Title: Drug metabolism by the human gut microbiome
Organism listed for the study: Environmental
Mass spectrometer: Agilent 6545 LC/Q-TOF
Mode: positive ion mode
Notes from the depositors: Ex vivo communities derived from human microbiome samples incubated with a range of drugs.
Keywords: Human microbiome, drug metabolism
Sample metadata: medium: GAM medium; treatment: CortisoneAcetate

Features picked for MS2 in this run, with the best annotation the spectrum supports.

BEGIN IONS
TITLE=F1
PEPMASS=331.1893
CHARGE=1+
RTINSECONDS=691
105.0692 30 C8H9+
107.0845 26 C8H11+
111.0788 10
119.0850 16 C9H11+
121.0638 100 C8H9O+
123.0802 9 C8H11O+
131.0848 17 C10H11+
143.0825 8
145.0658 8
145.1013 15 C11H13+
149.0945 8 C10H13O+
155.0841 9 C12H11+
157.0992 22 C12H13+
161.0941 12 C11H13O+
225.1584 12
227.1426 14 C16H19O+
241.1558 14 C17H21O+ loss of C3H6O3
287.1610 10 C18H23O3+ loss of C2H4O
END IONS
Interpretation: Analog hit: 11-Ketotestosterone | CC12CCC(=O)C=C1CCC1C2C(=O)CC2(C)C(O)CCC12 | [M+H]+ | delta +27.9949 | +CO. Ion C20H27O4+, neutral C20H26O4. The formula is firmer than the structure.

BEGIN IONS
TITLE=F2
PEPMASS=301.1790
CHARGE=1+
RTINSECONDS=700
105.0692 31 C8H9+
107.0485 13 C7H7O+
107.0849 17 C8H11+
109.0642 45 C7H9O+
117.0677 12
119.0850 22 C9H11+
121.0642 100 C8H9O+
131.0835 16
133.1012 17 C10H13+
135.0795 20 C9H11O+
145.1001 24 C11H13+
157.0986 13
159.1161 12 C12H15+
161.0955 18 C11H13O+
201.1255 14 C14H17O+
225.1265 12 C16H17O+ loss of C3H8O2
242.1296 41 C16H18O2+•
257.1504 15 C17H21O2+ loss of C2H4O
END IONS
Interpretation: Ion C19H25O3+, likely [M+H]+ of C19H24O3; structure open. Likely class: Steroids and steroid derivatives.

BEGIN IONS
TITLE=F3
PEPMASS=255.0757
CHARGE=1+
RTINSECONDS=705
127.0527 21 C10H7+
128.0490 12 C9H6N+
140.0472 7
154.0640 69 C11H8N+
167.0604 6 C11H7N2+ loss of C3H4O3
179.0588 7 C12H7N2+ loss of C2H4O3
180.0669 6
181.0746 100 C12H9N2+ loss of C2H2O3
182.0602 10
209.0672 10
END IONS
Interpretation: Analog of methyl 1-oxo-4-(1H-pyrrol-2-yl)-2H-isoquinoline-3-carboxylate (COC(=O)c1[nH]c(=O)c2ccccc2c1-c1ccc[nH]1); mass difference -14.0157, -CH2. Likely C14H10N2O3, observed as [M+H]+. Reads as one CH2 fewer (demethylated form or lower homolog). The scaffold is a hypothesis.

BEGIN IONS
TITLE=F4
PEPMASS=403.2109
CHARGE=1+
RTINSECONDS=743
105.0697 21 C8H9+
107.0853 17 C8H11+
119.0850 12 C9H11+
121.0644 27 C8H9O+
121.1007 10 C9H13+
123.0798 7 C8H11O+
131.0848 6 C10H11+
133.1004 5 C10H13+
135.0797 10 C9H11O+
135.1160 8 C10H15+
143.0847 6 C11H11+
145.1012 18 C11H13+
147.0798 10 C10H11O+
159.0795 5 C11H11O+
161.0951 7 C11H13O+
163.1108 100 C11H15O+
183.1158 5 C14H15+
241.1577 6 C17H21O+
END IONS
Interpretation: The ion is C23H31O6+. Likely class: Steroids and steroid derivatives.

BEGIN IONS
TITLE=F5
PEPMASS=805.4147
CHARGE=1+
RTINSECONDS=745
163.1103 13 C11H15O+
343.1889 15 C21H27O4+
361.1996 4 C21H29O5+
403.2104 100 C23H31O6+
404.2137 5
END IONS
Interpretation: The ion is C46H61O12+.

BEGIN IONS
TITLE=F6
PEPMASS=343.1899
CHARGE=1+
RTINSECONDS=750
105.0691 60 C8H9+
107.0853 30 C8H11+
117.0694 11 C9H9+
119.0848 30 C9H11+
121.0641 100 C8H9O+
123.0795 31 C8H11O+
131.0829 20
135.0788 25 C9H11O+
143.0858 15 C11H11+
145.0998 31 C11H13+
147.0801 30 C10H11O+
159.0807 18 C11H11O+
163.1109 76 C11H15O+
166.0748 11
195.1149 10 C15H15+
197.1299 10
198.1023 12
225.1264 12 C16H17O+
END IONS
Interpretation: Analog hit: Cortisone | CC12CCC(=O)C=C1CCC1C2C(=O)CC2(C)C1CCC2(O)C(=O)CO | [M+H]+ | delta -18.0106 | -H2O. Ion formula C21H27O4+. Treat the relationship as a lead only.

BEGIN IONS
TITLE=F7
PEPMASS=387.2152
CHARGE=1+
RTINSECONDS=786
105.0693 33 C8H9+
119.0839 4 C9H11+
121.0641 100 C8H9O+
131.0844 6 C10H11+
133.1003 5 C10H13+
135.0793 11 C9H11O+
145.1003 4 C11H13+
147.0788 9 C10H11O+
147.1158 6 C11H15+
173.0944 8 C12H13O+
END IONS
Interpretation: Ion C23H31O5+, likely [M+H]+ of C23H30O5; structure open.
Chance of each structure for C23H30O5 [M+H]+: 17-hydroxy-3,20-dioxopregna-1,4-dien-21-yl acetate, CC(=O)OCC(=O)C1(O)CCC2C3CCC4=CC(=O)C=CC4(C)C3CCC21C: 20% | CC(=O)OC1(C(=O)CO)CCC2C3CCC4=CC(=O)C=CC4(C)C3CCC21C: 8% | other: 72%

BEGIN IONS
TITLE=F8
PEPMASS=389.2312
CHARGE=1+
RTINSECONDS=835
105.0689 5 C8H9+
107.0833 5
109.0641 100 C7H9O+
119.0845 10 C9H11+
123.0793 14 C8H11O+
133.1005 12 C10H13+
143.0829 5
145.1012 9 C11H13+
159.1165 13 C12H15+
161.0947 5 C11H13O+
169.1007 5 C13H13+
177.1255 4 C12H17O+
181.0999 7 C14H13+
183.1165 4 C14H15+
185.1322 7 C14H17+
251.1766 4 C19H23+
END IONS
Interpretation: Ion C23H33O5+, likely [M+H]+ of C23H32O5; structure open.
Chance of each structure for C23H32O5 [M+H]+: CC(=O)OCC(=O)C1(O)CCC2C3CCC4=CC(=O)CCC4(C)C3CCC21C: 7% | CC12CCC(=O)C=C1CCC1C2CCC2(C)C1CCC21OCOC12COCO2: 7% | Cortexolone 17-acetate, CC(=O)OC1(C(=O)CO)CCC2C3CCC4=CC(=O)CCC4(C)C3CCC21C: 3% | other: 83%

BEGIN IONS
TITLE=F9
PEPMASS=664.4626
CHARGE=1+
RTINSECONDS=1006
109.0989 20
121.0644 50 C8H9O+
121.0981 10
123.1164 6 C9H15+
133.0847 100 C6H13O3+
147.0813 18
149.0262 10
149.0936 7
161.0960 6 C11H13O+
163.1120 7 C11H15O+
165.0910 13 C10H13O2+
177.1118 10 C8H17O4+
209.1156 8 C12H17O3+
233.1880 63 C16H25O+
259.2049 8 C18H27O+
277.2142 69 C18H29O2+
514.3040 7
523.4711 16 C33H63O4+
END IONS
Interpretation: Ion C34H66NO11+, likely [M+NH4]+ of C34H62O11; structure open.
Chance of each structure for C34H62O11 [M+NH4]+: Oxtoxynol-10, CC(C)(C)CC(C)(C)c1ccc(OCCOCCOCCOCCOCCOCCOCCOCCOCCOCCO)cc1: 47% | CCCCCCCCc1ccc(OCCOCCOCCOCCOCCOCCOCCOCCOCCOCCO)cc1: 9% | CCCCCC(C)(C)c1ccc(OCCOCCOCCOCCOCCOCCOCCOCCOCCOCCO)cc1: 3% | other: 41%

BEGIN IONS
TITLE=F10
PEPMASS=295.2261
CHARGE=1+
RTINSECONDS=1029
103.0556 7
105.0693 100 C8H9+
107.0473 22
107.0853 71 C8H11+
109.1003 33 C8H13+
117.0688 26 C9H9+
119.0832 27
123.0782 14
128.0630 7
129.0700 13 C10H9+
131.0846 15 C10H11+
132.0905 7
133.0984 16
135.1151 28 C10H15+
137.0965 10 C9H13O+
151.0286 15
151.1107 34 C10H15O+
161.0923 7
END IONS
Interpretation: Ion C18H31O3+, likely [M+H]+ of C18H30O3; structure open.

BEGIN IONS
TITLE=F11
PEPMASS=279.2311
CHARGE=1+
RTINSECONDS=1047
105.0689 100 C8H9+
107.0856 98 C8H11+
109.1008 70 C8H13+
111.0791 29 C7H11O+
115.0553 17
117.0692 18 C9H9+
119.0831 26
121.1019 45
126.0946 8
131.0842 12 C10H11+
133.1005 28 C10H13+
145.1025 8
147.1166 10 C11H15+
167.0592 11
181.0588 8
194.0827 8
206.0678 18
250.0909 11
END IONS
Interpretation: The ion is C18H31O2+.

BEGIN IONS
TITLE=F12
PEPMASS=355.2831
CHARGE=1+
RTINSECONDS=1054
105.0718 17
107.0838 32 C8H11+
109.1007 93 C8H13+
111.1191 20
113.0957 100 C7H13O+
133.0998 34 C10H13+
135.0779 13
135.9811 16
155.1391 28
163.1435 13
164.8749 14
195.1705 23
196.0890 13
253.2533 15
281.0885 13
282.0981 19
310.3088 14
313.0920 14
END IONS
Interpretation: The ion is C21H39O4+.

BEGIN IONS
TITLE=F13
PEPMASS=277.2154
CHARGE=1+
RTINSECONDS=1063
104.0612 10 C8H8+•
105.0698 100 C8H9+
107.0458 24
107.0849 73 C8H11+
108.0878 20
109.0631 27 C7H9O+
109.1034 11
111.0779 10
119.0843 93 C9H11+
120.0913 30
121.0643 40 C8H9O+
121.1022 44
123.0430 9 C7H7O2+
123.0791 27 C8H11O+
128.0592 19
143.0814 13
147.1184 13
157.0993 10
END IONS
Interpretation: The ion is C18H29O2+.

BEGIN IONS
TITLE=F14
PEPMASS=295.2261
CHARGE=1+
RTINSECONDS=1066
105.0686 100 C8H9+
107.0845 76 C8H11+
109.0637 55 C7H9O+
109.1009 47 C8H13+
110.0685 18
111.0788 20 C7H11O+
117.0671 26
119.0853 57 C9H11+
123.0787 20 C8H11O+
123.1134 9
128.0608 20 C10H8+•
129.0677 13
131.0887 9
132.0924 6
147.1169 10 C11H15+
165.0825 7
165.1268 7 C11H17O+
171.1117 6
END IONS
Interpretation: Ion C18H31O3+, likely [M+H]+ of C18H30O3; structure open.

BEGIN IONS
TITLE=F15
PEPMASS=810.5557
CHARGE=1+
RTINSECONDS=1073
117.0910 7 C6H13O2+
121.0642 10 C8H9O+
127.1445 5
131.0700 13 C6H11O3+
133.0854 100 C6H13O3+
146.9809 13
147.0786 6 C10H11O+
165.0902 10 C10H13O2+
175.0966 4 C8H15O4+
177.1127 27 C11H15NO+•
191.1054 4 C12H15O2+
209.1173 5 C12H17O3+
247.2043 40 C17H27O+
273.2207 7 C19H29O+
291.2307 52 C19H31O2+
END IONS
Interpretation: The ion is C41H80NO14+. Likely class: Phenol ethers.

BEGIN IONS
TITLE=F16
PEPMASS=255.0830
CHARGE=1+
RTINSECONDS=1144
152.0631 6
183.0278 5
184.0330 81 C12H8S+•
185.0433 5
207.0758 6
213.0347 100 C13H9OS+ loss of C3H6
225.0322 10
239.0530 12 C15H11OS+ loss of CH4
END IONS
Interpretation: Ion C16H15OS+, likely [M+H]+ of C16H14OS; structure open.
Chance of each structure for C16H14OS [M+H]+: 2-Isopropylthioxanthone, CC(C)c1ccc2sc3ccccc3c(=O)c2c1: 39% | other: 61%

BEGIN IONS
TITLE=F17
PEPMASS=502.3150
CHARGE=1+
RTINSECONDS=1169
103.0352 6
105.0700 6 C8H9+
107.0854 13 C8H11+
109.0642 10 C7H9O+
111.0455 5
111.0791 25 C7H11O+
123.0796 6 C8H11O+
127.0736 36 C7H11O2+
129.0514 6
133.1004 100 C10H13+
134.1039 10
149.0955 62 C10H13O+
153.0912 24 C9H13O2+
157.0972 5
171.1020 12
185.1311 4 C14H17+
END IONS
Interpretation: [M+NH4]+ of C29H40O6: CCCc1ccc(C2OC(C(O)CO)C3OC(c4ccc(CCC)cc4)OC(CCC)C3O2)cc1.
Chance of each structure for C29H40O6 [M+NH4]+: CCCc1ccc(C2OC(C(O)CO)C3OC(c4ccc(CCC)cc4)OC(CCC)C3O2)cc1: 91% | other: 9%

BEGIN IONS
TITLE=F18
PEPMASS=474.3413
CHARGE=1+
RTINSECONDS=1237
101.0958 7 C6H13O+
107.0847 10 C8H11+
109.1004 34 C8H13+
111.0799 10 C7H11O+
111.1165 10 C8H15+
113.0957 100 C7H13O+
117.0532 10 C5H9O3+
119.0833 6
121.1005 9 C9H13+
123.1159 14 C9H15+
133.1009 20 C10H13+
135.1162 28 C10H15+
137.1301 11
147.1151 8 C11H15+
149.1306 7 C11H17+
159.0636 88 C7H11O4+
161.1334 14
263.2381 5
END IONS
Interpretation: Ion C25H48NO7+, likely [M+NH4]+ of C25H44O7; structure open.

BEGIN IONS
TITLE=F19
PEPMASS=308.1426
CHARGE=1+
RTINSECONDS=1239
127.0533 13 C10H7+
178.0754 4
190.0768 5
202.0764 21 C16H10+•
203.0850 72 C16H11+
204.0907 8
228.0800 6 C17H10N+ loss of C6H8
229.0857 6
230.0956 55 C17H12N+ loss of C6H6
308.1424 100 precursor
END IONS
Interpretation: Ion C23H18N+, likely [M+H]+ of C23H17N; structure open.

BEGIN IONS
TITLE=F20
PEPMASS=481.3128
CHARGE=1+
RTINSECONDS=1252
109.1009 21 C8H13+
117.0539 24 C5H9O3+
121.0610 8 C6H10NaO+
121.1015 13 C9H13+
133.1006 9 C10H13+
139.0367 8 C5H8NaO3+
149.1284 21
173.0596 11 C11H9O2+
181.1397 7
207.0779 11
207.1137 14
225.1247 11
239.1067 10
247.2321 11
339.2867 12
365.2570 22
421.2899 100 C23H42NaO5+ loss of C2H4O2
481.3167 25 precursor
END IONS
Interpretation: Ion C25H46NaO7+, likely [M+Na]+ of C25H46O7; structure open. Another ion of the same compound would help confirm this.
